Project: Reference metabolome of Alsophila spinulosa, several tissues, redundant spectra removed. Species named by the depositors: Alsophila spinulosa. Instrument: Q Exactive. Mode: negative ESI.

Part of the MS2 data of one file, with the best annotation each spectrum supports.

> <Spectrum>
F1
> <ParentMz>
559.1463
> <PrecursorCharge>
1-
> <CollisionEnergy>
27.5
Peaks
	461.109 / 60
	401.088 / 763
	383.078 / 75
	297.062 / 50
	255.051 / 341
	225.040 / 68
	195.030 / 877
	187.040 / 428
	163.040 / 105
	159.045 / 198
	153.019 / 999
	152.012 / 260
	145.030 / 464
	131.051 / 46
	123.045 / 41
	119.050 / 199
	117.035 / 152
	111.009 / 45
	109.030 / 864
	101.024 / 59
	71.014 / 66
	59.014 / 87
C27H27O13-; most likely C27H28O13 as [M-H]-. No structure assigned. Confidence 0.97.
Peaks:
  59.014 = C2H3O2-
  71.014 = C3H3O2-
  101.024 = C4H5O3-
  109.030 = C6H5O2-
  111.009 = C5H3O3-
  117.035 = C8H5O-
  119.050 = C8H7O-
  123.045 = C7H7O2-
  131.051 = C9H7O-
  145.030 = C9H5O2-
  152.012 = C7H4O4-•
  153.019 = C7H5O4-
  159.045 = C10H7O2-
  163.040 = C9H7O3-
  187.040 = C11H7O3-
  195.030 = C9H7O5-
  225.040 = C10H9O6-
  255.051 = C11H11O7-
  297.062 = C13H13O8-
  383.078 = C20H15O8-
  401.088 = C20H17O9-
  461.109 = C22H21O11- (loss of C5H6O2)

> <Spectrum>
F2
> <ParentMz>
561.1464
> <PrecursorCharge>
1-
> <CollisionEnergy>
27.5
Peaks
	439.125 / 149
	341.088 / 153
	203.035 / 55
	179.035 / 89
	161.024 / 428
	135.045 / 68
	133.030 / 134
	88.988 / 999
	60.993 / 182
Tentative composition C23H29O16-. Confidence 0.79.
Peaks:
  60.993 = CHO3-
  88.988 = C2HO4-
  133.030 = C8H5O2-
  135.045 = C8H7O2-
  161.024 = C9H5O3-
  179.035 = C9H7O4-
  203.035 = C11H7O4-
  341.088 = C15H17O9-
  439.125 = C20H23O11-

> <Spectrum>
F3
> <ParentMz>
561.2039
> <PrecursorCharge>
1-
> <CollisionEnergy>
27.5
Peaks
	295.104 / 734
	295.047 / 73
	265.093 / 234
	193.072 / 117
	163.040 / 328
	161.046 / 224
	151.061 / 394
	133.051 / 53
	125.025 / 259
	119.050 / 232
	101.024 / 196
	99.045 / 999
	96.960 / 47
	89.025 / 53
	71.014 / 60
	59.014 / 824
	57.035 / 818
Tentative composition C21H37O17-. Confidence 0.56.
Peaks:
  57.035 = C3H5O-
  59.014 = C2H3O2-
  71.014 = C3H3O2-
  89.025 = C3H5O3-
  99.045 = C5H7O2-
  101.024 = C4H5O3-
  119.050 = C8H7O-
  125.025 = C6H5O3-
  133.051 = C5H9O4-
  151.061 = C5H11O5-
  161.046 = C6H9O5-
  163.040 = C9H7O3-
  193.072 = C7H13O6-
  265.093 = C10H17O8-
  295.047 = C13H11O8-
  295.104 = C11H19O9-

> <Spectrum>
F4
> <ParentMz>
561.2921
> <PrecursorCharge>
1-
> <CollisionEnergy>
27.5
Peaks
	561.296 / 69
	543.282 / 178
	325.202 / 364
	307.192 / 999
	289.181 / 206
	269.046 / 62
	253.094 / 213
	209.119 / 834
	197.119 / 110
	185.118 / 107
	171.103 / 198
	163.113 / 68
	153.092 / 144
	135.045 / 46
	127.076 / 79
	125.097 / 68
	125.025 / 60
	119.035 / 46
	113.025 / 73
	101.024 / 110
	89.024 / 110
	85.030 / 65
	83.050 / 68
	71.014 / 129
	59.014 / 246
Ion formula C27H45O12-; adduct and structure open. Confidence 1.00.
Peaks:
  59.014 = C2H3O2-
  71.014 = C3H3O2-
  83.050 = C5H7O-
  85.030 = C4H5O2-
  89.024 = C3H5O3-
  101.024 = C4H5O3-
  113.025 = C5H5O3-
  119.035 = C4H7O4-
  125.025 = C6H5O3-
  125.097 = C8H13O-
  127.076 = C7H11O2-
  135.045 = C8H7O2-
  153.092 = C9H13O2-
  163.113 = C11H15O-
  171.103 = C9H15O3-
  185.118 = C10H17O3-
  197.119 = C11H17O3-
  209.119 = C12H17O3-
  253.094 = C9H17O8-
  269.046 = C15H9O5-
  289.181 = C18H25O3-
  307.192 = C18H27O4-
  325.202 = C18H29O5-
  543.282 = C27H43O11- (loss of H2O)
  561.296 = C27H45O12- (precursor)

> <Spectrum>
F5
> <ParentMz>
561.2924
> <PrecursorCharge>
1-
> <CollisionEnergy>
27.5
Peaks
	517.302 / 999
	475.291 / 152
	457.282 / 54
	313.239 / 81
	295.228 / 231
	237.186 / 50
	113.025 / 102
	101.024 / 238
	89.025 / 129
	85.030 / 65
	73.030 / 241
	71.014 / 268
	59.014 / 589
C27H45O12-; most likely C27H46O12 as [M-H]-. No structure assigned. Confidence 0.99.
Peaks:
  59.014 = C2H3O2-
  71.014 = C3H3O2-
  73.030 = C3H5O2-
  85.030 = C4H5O2-
  89.025 = C3H5O3-
  101.024 = C4H5O3-
  113.025 = C5H5O3-
  237.186 = C15H25O2-
  295.228 = C18H31O3-
  313.239 = C18H33O4-
  457.282 = C24H41O8-
  475.291 = C24H43O9- (loss of C3H2O3)
  517.302 = C26H45O10- (loss of CO2)

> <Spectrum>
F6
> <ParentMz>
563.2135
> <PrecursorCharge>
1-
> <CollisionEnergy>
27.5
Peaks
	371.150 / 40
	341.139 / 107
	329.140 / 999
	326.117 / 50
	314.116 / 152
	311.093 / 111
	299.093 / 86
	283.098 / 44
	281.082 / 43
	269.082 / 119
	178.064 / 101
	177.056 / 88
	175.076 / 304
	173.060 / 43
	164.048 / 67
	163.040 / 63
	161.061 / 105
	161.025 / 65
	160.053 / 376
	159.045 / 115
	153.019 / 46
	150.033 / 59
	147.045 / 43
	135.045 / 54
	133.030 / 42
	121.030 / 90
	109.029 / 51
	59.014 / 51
C28H35O12-; most likely C28H36O12 as [M-H]-. No structure assigned. Confidence 0.94.
Possible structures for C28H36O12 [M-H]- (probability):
  COc1cc(CC2COC(c3ccc(OC4OC(COC(C)=O)C(O)C(O)C4O)c(OC)c3)C2CO)ccc1O (0.19)
  other (0.81)
Peaks:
  59.014 = C2H3O2-
  109.029 = C6H5O2-
  121.030 = C7H5O2-
  133.030 = C8H5O2-
  135.045 = C8H7O2-
  147.045 = C9H7O2-
  153.019 = C7H5O4-
  159.045 = C10H7O2-
  160.053 = C10H8O2-•
  161.025 = C9H5O3-
  161.061 = C10H9O2-
  163.040 = C9H7O3-
  173.060 = C11H9O2-
  175.076 = C11H11O2-
  177.056 = C10H9O3-
  178.064 = C10H10O3-•
  269.082 = C16H13O4-
  281.082 = C17H13O4-
  283.098 = C17H15O4-
  299.093 = C17H15O5-
  311.093 = C18H15O5-
  314.116 = C18H18O5-•
  329.140 = C19H21O5-
  341.139 = C20H21O5-
  371.150 = C21H23O6-

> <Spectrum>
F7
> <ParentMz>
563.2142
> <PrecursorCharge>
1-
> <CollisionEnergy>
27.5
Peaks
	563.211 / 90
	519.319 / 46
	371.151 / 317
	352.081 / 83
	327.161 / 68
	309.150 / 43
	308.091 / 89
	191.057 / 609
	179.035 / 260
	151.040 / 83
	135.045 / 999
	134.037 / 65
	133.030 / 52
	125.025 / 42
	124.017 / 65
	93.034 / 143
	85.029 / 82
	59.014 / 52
Ion formula C28H35O12-; adduct and structure open. Confidence 0.98.
Peaks:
  59.014 = C2H3O2-
  85.029 = C4H5O2-
  93.034 = C6H5O-
  125.025 = C6H5O3-
  133.030 = C8H5O2-
  135.045 = C8H7O2-
  151.040 = C8H7O3-
  179.035 = C9H7O4-
  191.057 = C7H11O6-
  309.150 = C20H21O3-
  327.161 = C20H23O4-
  371.151 = C21H23O6-
  563.211 = C28H35O12- (precursor)

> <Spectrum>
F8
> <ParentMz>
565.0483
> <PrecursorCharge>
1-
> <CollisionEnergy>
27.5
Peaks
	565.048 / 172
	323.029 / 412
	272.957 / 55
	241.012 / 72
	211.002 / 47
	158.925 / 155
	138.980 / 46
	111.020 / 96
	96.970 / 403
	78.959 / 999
[M-H]- of Uridine diphosphate glucose (C15H24N2O17P2); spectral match. C1(O)C(OP(=O)(O)OP(=O)(O)OCC2OC(n3ccc(=O)[nH]c3=O)C(O)C2O)OC(CO)C(O)C1O No standard was run, so an isomer is possible.
Peaks:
  78.959 = O3P-
  96.970 = H2O4P-
  111.020 = C4H3N2O2-
  138.980 = C2H4O5P-
  211.002 = C5H8O7P-
  241.012 = C6H10O8P-
  272.957 = C5H7O9P2-
  323.029 = C9H12N2O9P-
  565.048 = C15H23N2O17P2- (precursor)

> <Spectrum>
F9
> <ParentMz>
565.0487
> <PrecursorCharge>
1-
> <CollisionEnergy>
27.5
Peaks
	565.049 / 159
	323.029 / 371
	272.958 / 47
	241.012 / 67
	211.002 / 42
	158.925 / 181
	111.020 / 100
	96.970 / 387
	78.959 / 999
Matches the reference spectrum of Uridine diphosphate glucose. Formula C15H24N2O17P2, ion [M-H]-, structure O=c1ccn(C2OC(COP(=O)(O)OP(=O)(O)OC3OC(CO)C(O)C(O)C3O)C(O)C2O)c(=O)[nH]1. No standard was run, so an isomer is possible.
Peaks:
  78.959 = O3P-
  96.970 = H2O4P-
  111.020 = C4H3N2O2-
  211.002 = C5H8O7P-
  241.012 = C6H10O8P-
  323.029 = C9H12N2O9P-
  565.049 = C15H23N2O17P2- (precursor)

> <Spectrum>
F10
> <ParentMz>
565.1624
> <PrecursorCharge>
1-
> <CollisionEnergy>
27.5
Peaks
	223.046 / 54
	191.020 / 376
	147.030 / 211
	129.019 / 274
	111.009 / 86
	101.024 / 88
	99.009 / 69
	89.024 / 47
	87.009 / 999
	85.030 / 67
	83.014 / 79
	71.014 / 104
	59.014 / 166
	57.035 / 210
Ion formula C19H33O19-; adduct and structure open. Confidence 0.94.
Peaks:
  57.035 = C3H5O-
  59.014 = C2H3O2-
  71.014 = C3H3O2-
  83.014 = C4H3O2-
  85.030 = C4H5O2-
  87.009 = C3H3O3-
  89.024 = C3H5O3-
  99.009 = C4H3O3-
  101.024 = C4H5O3-
  111.009 = C5H3O3-
  129.019 = C5H5O4-
  147.030 = C5H7O5-
  191.020 = C6H7O7-
  223.046 = C7H11O8-

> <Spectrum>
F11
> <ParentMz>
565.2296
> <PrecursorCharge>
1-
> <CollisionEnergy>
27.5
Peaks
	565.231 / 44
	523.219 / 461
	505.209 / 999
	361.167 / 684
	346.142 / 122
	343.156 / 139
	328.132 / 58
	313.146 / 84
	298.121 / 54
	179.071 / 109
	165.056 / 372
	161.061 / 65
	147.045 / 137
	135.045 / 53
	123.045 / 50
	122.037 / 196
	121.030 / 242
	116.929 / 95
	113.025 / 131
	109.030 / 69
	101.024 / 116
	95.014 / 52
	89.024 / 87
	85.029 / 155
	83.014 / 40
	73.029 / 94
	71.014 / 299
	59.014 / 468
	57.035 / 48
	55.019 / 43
Ion formula C28H37O12-; adduct and structure open. Confidence 1.00.
Peaks:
  55.019 = C3H3O-
  57.035 = C3H5O-
  59.014 = C2H3O2-
  71.014 = C3H3O2-
  73.029 = C3H5O2-
  83.014 = C4H3O2-
  85.029 = C4H5O2-
  89.024 = C3H5O3-
  95.014 = C5H3O2-
  101.024 = C4H5O3-
  109.030 = C6H5O2-
  113.025 = C5H5O3-
  121.030 = C7H5O2-
  122.037 = C7H6O2-•
  123.045 = C7H7O2-
  135.045 = C8H7O2-
  147.045 = C9H7O2-
  161.061 = C10H9O2-
  165.056 = C9H9O3-
  179.071 = C10H11O3-
  343.156 = C20H23O5-
  346.142 = C19H22O6-•
  361.167 = C20H25O6-
  505.209 = C26H33O10- (loss of C2H4O2)
  523.219 = C26H35O11- (loss of C2H2O)
  565.231 = C28H37O12- (precursor)

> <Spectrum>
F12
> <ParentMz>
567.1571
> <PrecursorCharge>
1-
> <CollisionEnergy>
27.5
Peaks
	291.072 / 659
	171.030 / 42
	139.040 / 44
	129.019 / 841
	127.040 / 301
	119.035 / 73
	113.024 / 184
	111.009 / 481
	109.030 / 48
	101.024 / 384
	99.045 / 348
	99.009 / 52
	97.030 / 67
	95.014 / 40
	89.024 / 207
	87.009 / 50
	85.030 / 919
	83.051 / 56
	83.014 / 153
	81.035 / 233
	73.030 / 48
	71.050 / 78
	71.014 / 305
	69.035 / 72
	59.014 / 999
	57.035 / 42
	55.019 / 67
Tentative composition C22H31O17-. Confidence 0.59.
Peaks:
  55.019 = C3H3O-
  57.035 = C3H5O-
  59.014 = C2H3O2-
  69.035 = C4H5O-
  71.014 = C3H3O2-
  71.050 = C4H7O-
  73.030 = C3H5O2-
  81.035 = C5H5O-
  83.014 = C4H3O2-
  83.051 = C5H7O-
  85.030 = C4H5O2-
  87.009 = C3H3O3-
  89.024 = C3H5O3-
  95.014 = C5H3O2-
  97.030 = C5H5O2-
  99.009 = C4H3O3-
  99.045 = C5H7O2-
  101.024 = C4H5O3-
  109.030 = C6H5O2-
  111.009 = C5H3O3-
  113.024 = C5H5O3-
  119.035 = C4H7O4-
  127.040 = C6H7O3-
  129.019 = C5H5O4-
  139.040 = C7H7O3-
  171.030 = C7H7O5-
  291.072 = C11H15O9-

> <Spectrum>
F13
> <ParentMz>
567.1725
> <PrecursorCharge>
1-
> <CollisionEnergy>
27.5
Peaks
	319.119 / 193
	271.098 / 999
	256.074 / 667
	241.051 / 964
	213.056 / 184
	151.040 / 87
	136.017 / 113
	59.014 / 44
C26H31O14-; most likely C26H32O14 as [M-H]-. No structure assigned. Confidence 0.76.
Possible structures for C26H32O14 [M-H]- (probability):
  COc1cc(C(CO)C(O)c2ccc(OC3OC(COC(=O)CC(=O)O)C(O)C(O)C3O)c(OC)c2)ccc1O (in silico) (0.11)
  other (0.89)
Peaks:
  59.014 = C2H3O2-
  136.017 = C7H4O3-•
  151.040 = C8H7O3-
  213.056 = C13H9O3-
  241.051 = C14H9O4-
  256.074 = C15H12O4-•
  271.098 = C16H15O4-
  319.119 = C17H19O6-

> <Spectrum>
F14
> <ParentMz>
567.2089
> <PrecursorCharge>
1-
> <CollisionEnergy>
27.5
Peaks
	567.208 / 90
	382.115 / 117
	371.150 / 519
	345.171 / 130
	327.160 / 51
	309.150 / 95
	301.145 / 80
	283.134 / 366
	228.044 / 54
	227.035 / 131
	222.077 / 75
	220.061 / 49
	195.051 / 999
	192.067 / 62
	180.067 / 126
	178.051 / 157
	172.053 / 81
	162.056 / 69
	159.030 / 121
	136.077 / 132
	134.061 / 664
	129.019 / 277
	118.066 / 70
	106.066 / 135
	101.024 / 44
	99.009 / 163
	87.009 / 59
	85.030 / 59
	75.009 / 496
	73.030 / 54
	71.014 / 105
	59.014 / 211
Ion formula C27H35O13-; adduct and structure open. Confidence 0.93.
Peaks:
  59.014 = C2H3O2-
  71.014 = C3H3O2-
  73.030 = C3H5O2-
  75.009 = C2H3O3-
  85.030 = C4H5O2-
  87.009 = C3H3O3-
  99.009 = C4H3O3-
  101.024 = C4H5O3-
  129.019 = C5H5O4-
  159.030 = C6H7O5-
  195.051 = C6H11O7-
  227.035 = C13H7O4-
  283.134 = C18H19O3-
  301.145 = C18H21O4-
  309.150 = C20H21O3-
  327.160 = C20H23O4-
  345.171 = C20H25O5-
  371.150 = C21H23O6-
  567.208 = C27H35O13- (precursor)

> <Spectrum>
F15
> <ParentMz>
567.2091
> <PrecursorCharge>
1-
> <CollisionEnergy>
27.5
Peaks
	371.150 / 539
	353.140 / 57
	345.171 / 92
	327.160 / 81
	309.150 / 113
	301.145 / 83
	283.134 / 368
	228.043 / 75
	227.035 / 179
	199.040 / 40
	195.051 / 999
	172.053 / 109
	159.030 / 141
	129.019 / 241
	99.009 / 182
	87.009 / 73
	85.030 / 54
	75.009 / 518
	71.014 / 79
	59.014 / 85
Ion formula C27H35O13-; adduct and structure open. Confidence 0.93.
Peaks:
  59.014 = C2H3O2-
  71.014 = C3H3O2-
  75.009 = C2H3O3-
  85.030 = C4H5O2-
  87.009 = C3H3O3-
  99.009 = C4H3O3-
  129.019 = C5H5O4-
  159.030 = C6H7O5-
  172.053 = C11H8O2-•
  195.051 = C6H11O7-
  199.040 = C12H7O3-
  227.035 = C13H7O4-
  283.134 = C18H19O3-
  301.145 = C18H21O4-
  309.150 = C20H21O3-
  327.160 = C20H23O4-
  345.171 = C20H25O5-
  353.140 = C21H21O5-
  371.150 = C21H23O6-

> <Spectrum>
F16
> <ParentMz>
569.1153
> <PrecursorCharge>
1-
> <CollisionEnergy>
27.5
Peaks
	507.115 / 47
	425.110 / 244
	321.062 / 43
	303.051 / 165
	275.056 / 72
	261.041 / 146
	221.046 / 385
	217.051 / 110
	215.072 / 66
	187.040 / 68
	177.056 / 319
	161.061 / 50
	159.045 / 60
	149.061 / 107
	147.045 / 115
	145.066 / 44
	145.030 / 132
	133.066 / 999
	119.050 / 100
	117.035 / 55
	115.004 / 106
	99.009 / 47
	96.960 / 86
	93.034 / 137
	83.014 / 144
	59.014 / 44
C24H25O16-; most likely C24H26O16 as [M-H]-. No structure assigned. Confidence 0.82.
Peaks:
  59.014 = C2H3O2-
  83.014 = C4H3O2-
  93.034 = C6H5O-
  99.009 = C4H3O3-
  115.004 = C4H3O4-
  117.035 = C8H5O-
  119.050 = C8H7O-
  133.066 = C9H9O-
  145.030 = C9H5O2-
  145.066 = C10H9O-
  147.045 = C9H7O2-
  149.061 = C9H9O2-
  159.045 = C10H7O2-
  161.061 = C10H9O2-
  177.056 = C10H9O3-
  187.040 = C11H7O3-
  215.072 = C13H11O3-
  217.051 = C12H9O4-
  221.046 = C11H9O5-
  261.041 = C13H9O6-
  275.056 = C14H11O6-
  303.051 = C15H11O7-
  321.062 = C15H13O8-
  425.110 = C19H21O11-
  507.115 = C23H23O13- (loss of CH2O3)

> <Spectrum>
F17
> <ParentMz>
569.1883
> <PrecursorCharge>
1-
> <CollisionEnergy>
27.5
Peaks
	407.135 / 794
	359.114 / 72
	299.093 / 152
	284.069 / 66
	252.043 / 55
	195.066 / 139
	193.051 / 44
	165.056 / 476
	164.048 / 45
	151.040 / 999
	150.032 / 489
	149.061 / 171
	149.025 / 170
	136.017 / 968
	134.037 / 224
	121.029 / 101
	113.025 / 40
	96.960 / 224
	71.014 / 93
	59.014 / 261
C26H33O14-; most likely C26H34O14 as [M-H]-. No structure assigned. Confidence 0.98.
Peaks:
  59.014 = C2H3O2-
  71.014 = C3H3O2-
  113.025 = C5H5O3-
  121.029 = C7H5O2-
  134.037 = C8H6O2-•
  136.017 = C7H4O3-•
  149.025 = C8H5O3-
  149.061 = C9H9O2-
  150.032 = C8H6O3-•
  151.040 = C8H7O3-
  165.056 = C9H9O3-
  193.051 = C10H9O4-
  195.066 = C10H11O4-
  299.093 = C17H15O5-
  359.114 = C19H19O7-
  407.135 = C20H23O9-

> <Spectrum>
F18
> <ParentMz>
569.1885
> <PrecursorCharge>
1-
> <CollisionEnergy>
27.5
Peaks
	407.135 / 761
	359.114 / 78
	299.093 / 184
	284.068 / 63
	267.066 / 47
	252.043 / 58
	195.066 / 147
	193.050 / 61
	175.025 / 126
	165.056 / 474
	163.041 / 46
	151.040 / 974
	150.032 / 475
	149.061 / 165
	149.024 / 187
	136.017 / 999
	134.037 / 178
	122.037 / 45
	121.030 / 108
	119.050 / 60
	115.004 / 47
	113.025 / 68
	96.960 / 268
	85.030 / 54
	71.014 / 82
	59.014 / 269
C26H33O14-; most likely C26H34O14 as [M-H]-. No structure assigned. Confidence 0.98.
Peaks:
  59.014 = C2H3O2-
  71.014 = C3H3O2-
  85.030 = C4H5O2-
  113.025 = C5H5O3-
  115.004 = C4H3O4-
  119.050 = C8H7O-
  121.030 = C7H5O2-
  134.037 = C8H6O2-•
  136.017 = C7H4O3-•
  149.024 = C8H5O3-
  149.061 = C9H9O2-
  150.032 = C8H6O3-•
  151.040 = C8H7O3-
  163.041 = C9H7O3-
  165.056 = C9H9O3-
  175.025 = C6H7O6-
  193.050 = C10H9O4-
  195.066 = C10H11O4-
  267.066 = C16H11O4-
  299.093 = C17H15O5-
  359.114 = C19H19O7-
  407.135 = C20H23O9-
